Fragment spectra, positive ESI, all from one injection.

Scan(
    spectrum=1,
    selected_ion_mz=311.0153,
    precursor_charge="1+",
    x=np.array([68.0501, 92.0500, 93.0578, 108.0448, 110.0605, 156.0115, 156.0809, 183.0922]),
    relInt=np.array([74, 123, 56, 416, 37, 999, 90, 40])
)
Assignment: The ion is C12H11N2O4S2+. Likely class: Benzene and substituted derivatives. (p = 0.92). tR 1.2 min.
Peaks: 68.0501 C4H6N+ | 92.0500 C6H6N+ | 108.0448 C6H6NO+ | 156.0115 C6H6NO2S+ | 156.0809 C11H10N+

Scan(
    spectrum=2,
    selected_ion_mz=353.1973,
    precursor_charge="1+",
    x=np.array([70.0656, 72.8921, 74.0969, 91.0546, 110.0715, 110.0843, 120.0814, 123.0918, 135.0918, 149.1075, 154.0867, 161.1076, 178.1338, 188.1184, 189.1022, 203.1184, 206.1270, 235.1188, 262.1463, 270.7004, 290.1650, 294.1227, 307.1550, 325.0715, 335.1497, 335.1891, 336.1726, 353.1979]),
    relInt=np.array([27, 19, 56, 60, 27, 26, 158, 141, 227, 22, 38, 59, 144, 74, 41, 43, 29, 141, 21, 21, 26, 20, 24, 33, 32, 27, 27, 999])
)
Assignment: Ion C20H25N4O2+, likely [M+H]+ of C20H24N4O2; structure open. (p = 0.85). tR 2.1 min.
Peaks: 70.0656 C4H8N+ | 74.0969 C4H12N+ | 91.0546 C7H7+ | 110.0715 C5H8N3+ | 120.0814 C8H10N+ | 123.0918 C7H11N2+ | 135.0918 C8H11N2+ | 149.1075 C9H13N2+ | 154.0867 C8H12NO2+ | 161.1076 C10H13N2+ | 178.1338 C10H16N3+ | 188.1184 C11H14N3+ | 189.1022 C11H13N2O+ | 203.1184 C12H15N2O+ | 235.1188 C11H15N4O2+ | 290.1650 C19H20N3+ | 307.1550 C18H19N4O+ | 353.1979 C20H25N4O2+ (precursor)

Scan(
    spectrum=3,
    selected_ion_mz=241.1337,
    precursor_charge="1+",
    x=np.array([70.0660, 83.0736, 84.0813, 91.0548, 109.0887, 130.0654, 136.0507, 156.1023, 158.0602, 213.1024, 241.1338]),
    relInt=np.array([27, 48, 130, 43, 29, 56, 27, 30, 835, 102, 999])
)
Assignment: Ion C15H17N2O+, likely [M+H]+ of C15H16N2O; structure open. (p = 0.72). tR 1.2 min.
Peaks: 84.0813 C5H10N+ | 91.0548 C7H7+ | 130.0654 C9H8N+ | 158.0602 C10H8NO+ | 213.1024 C13H13N2O+ | 241.1338 C15H17N2O+ (precursor)

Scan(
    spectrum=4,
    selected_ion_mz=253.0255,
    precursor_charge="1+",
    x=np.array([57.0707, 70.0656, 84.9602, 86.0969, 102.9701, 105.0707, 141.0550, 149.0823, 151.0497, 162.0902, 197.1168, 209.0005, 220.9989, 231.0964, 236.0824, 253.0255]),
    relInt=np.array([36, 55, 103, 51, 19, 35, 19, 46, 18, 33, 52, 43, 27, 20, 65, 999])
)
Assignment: Best structure, with high confidence: Asulam, COC(=O)NS(=O)(=O)c1ccc(N)cc1 (C8H10N2O4S, [M+Na]+). Likely class: Benzene and substituted derivatives. This ion alone may not settle the call. (p = 0.90). tR 0.9 min.
Peaks: 57.0707 C4H9+ | 70.0656 C4H8N+ | 105.0707 C8H9+ | 141.0550 C7H9O3+ | 151.0497 C7H7N2O2+ | 209.0005 C6H6N2NaO3S+ | 220.9989 C7H6N2NaO3S+ | 253.0255 C8H10N2NaO4S+ (precursor)

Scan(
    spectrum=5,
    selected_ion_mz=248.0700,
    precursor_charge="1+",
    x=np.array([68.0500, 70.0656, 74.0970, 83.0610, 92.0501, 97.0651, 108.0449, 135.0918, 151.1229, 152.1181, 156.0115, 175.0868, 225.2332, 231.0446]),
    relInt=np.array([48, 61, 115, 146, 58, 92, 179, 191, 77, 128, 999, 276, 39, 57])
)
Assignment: Best structure, with high confidence: Asulam, COC(=O)NS(=O)(=O)c1ccc(N)cc1 (C8H10N2O4S, [M+NH4]+). Likely class: Benzene and substituted derivatives. (p = 0.91). tR 1.2 min.
Peaks: 68.0500 C4H6N+ | 70.0656 C4H8N+ | 74.0970 C4H12N+ | 83.0610 C4H7N2+ | 92.0501 C6H6N+ | 97.0651 C6H9O+ | 108.0449 C6H6NO+ | 135.0918 C8H11N2+ | 152.1181 C8H14N3+ | 156.0115 C6H6NO2S+ | 231.0446 C8H11N2O4S+
Ranked candidates for C8H10N2O4S [M+NH4]+: Asulam, COC(=O)NS(=O)(=O)c1ccc(N)cc1, p=91% | not listed, p=9%

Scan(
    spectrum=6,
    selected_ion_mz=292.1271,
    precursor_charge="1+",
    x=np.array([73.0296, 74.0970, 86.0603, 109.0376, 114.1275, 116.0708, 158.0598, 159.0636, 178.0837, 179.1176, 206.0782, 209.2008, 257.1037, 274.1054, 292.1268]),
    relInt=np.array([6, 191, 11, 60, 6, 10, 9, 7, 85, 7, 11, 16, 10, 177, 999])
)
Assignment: The ion is C12H19N3NaO4+. Likely class: Carboxylic acids and derivatives. This ion alone may not settle the call. (p = 0.93). tR 2.0 min.
Peaks: 74.0970 C4H12N+ | 86.0603 C4H8NO+ | 109.0376 C3H6N2NaO+ | 116.0708 C5H10NO2+ | 158.0598 C10H8NO+ | 178.0837 C8H13NNaO2+ | 206.0782 C9H13NNaO3+ | 292.1268 C12H19N3NaO4+ (precursor)

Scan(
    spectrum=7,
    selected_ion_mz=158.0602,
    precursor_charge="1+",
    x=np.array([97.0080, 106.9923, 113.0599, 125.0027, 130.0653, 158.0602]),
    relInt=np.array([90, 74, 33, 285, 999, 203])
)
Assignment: The ion is C10H8NO+. Likely class: Indoles and derivatives. May be an in-source fragment. (p = 0.99). tR 1.9 min.
Peaks: 130.0653 C9H8N+ | 158.0602 C10H8NO+ (precursor)

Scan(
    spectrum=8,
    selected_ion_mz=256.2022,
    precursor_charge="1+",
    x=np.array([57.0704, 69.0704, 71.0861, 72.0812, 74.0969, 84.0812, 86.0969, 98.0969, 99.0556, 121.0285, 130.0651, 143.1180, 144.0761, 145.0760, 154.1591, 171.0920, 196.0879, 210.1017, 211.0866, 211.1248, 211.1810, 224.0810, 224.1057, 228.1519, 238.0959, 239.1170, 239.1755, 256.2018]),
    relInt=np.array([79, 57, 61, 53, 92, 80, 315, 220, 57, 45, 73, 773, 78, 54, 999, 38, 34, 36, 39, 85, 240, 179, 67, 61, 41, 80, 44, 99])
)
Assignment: The ion is C13H26N3O2+. Likely class: Carboxylic acids and derivatives. (p = 0.93). tR 1.4 min.
Peaks: 57.0704 C4H9+ | 69.0704 C5H9+ | 71.0861 C5H11+ | 72.0812 C4H10N+ | 74.0969 C4H12N+ | 84.0812 C5H10N+ | 86.0969 C5H12N+ | 98.0969 C6H12N+ | 99.0556 C4H7N2O+ | 121.0285 C7H5O2+ | 130.0651 C9H8N+ | 143.1180 C7H15N2O+ | 144.0761 C5H10N3O2+ | 154.1591 C10H20N+ | 211.1810 C12H23N2O+ | 239.1755 C13H23N2O2+ | 256.2018 C13H26N3O2+ (precursor)

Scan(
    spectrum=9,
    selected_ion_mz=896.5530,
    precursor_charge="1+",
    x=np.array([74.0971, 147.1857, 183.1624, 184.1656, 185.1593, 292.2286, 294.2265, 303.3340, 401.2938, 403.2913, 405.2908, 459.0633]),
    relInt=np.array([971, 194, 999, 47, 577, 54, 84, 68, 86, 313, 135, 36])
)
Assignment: Not annotated. tR 1.3 min.

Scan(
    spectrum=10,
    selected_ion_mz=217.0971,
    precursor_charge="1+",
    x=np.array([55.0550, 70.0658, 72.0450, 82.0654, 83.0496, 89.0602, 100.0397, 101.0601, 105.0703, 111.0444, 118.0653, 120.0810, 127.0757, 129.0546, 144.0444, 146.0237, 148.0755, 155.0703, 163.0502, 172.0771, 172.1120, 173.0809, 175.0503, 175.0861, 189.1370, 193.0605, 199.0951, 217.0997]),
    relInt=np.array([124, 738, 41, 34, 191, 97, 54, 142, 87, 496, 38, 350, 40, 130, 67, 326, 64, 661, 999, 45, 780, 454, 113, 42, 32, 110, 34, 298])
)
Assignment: The ion is C12H13N2O2+. This ion alone may not settle the call. (p = 0.96). tR 1.9 min.
Peaks: 55.0550 C4H7+ | 70.0658 C4H8N+ | 72.0450 C3H6NO+ | 83.0496 C5H7O+ | 100.0397 C4H6NO2+ | 101.0601 C5H9O2+ | 105.0703 C8H9+ | 111.0444 C6H7O2+ | 120.0810 C8H10N+ | 144.0444 C9H6NO+ | 148.0755 C9H10NO+ | 163.0502 C8H7N2O2+ | 175.0503 C9H7N2O2+ | 217.0997 C12H13N2O2+ (precursor)

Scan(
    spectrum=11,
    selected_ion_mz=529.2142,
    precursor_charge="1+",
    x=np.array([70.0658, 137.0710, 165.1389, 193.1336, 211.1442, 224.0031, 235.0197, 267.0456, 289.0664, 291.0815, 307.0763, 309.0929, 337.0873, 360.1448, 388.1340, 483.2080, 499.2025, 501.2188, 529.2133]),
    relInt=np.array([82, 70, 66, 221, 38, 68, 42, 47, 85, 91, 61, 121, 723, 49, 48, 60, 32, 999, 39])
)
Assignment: C23H34FN4O7S+ fits the precursor and fragments; [M+H]+ of C23H33FN4O7S. Structure not assigned. tR 1.6 min.
Peaks: 70.0658 C4H8N+ | 137.0710 C7H9N2O+ | 165.1389 C10H17N2+ | 193.1336 C11H17N2O+ | 224.0031 C6H7FNO5S+ | 291.0815 C11H16FN2O4S+ | 307.0763 C11H16FN2O5S+ | 309.0929 C11H18FN2O5S+ | 360.1448 C19H22NO6+ | 388.1340 C16H23FN3O5S+ | 483.2080 C22H32FN4O5S+ | 501.2188 C22H34FN4O6S+ | 529.2133 C23H34FN4O7S+ (precursor)

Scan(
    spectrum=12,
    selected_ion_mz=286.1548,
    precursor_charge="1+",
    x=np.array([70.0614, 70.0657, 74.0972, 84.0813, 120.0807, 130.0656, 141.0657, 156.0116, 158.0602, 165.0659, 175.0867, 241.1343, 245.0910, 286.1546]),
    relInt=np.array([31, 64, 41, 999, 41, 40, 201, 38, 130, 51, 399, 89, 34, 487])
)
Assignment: Ion C16H20N3O2+, likely [M+H]+ of C16H19N3O2; structure open. (p = 0.87). tR 1.7 min.
Peaks: 70.0657 C4H8N+ | 74.0972 C4H12N+ | 84.0813 C5H10N+ | 120.0807 C8H10N+ | 141.0657 C6H9N2O2+ | 158.0602 C10H8NO+ | 165.0659 C8H9N2O2+ | 175.0867 C10H11N2O+ | 241.1343 C15H17N2O+ | 286.1546 C16H20N3O2+ (precursor)
Ranked candidates for C16H19N3O2 [M+H]+: NC1(C(=O)NCc2cc(=O)[nH]c3ccccc23)CCCC1, p=11% | N-[(2-oxo-1H-quinolin-4-yl)methyl]piperidine-2-carboxamide, O=C(NCc1cc(=O)[nH]c2ccccc12)C1CCCCN1, p=5% | not listed, p=84%

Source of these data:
Organism: Bacillus subtilis
Treatment: asulam
Project: ChemProp2-Xenobiotic Metabolism
MassIVE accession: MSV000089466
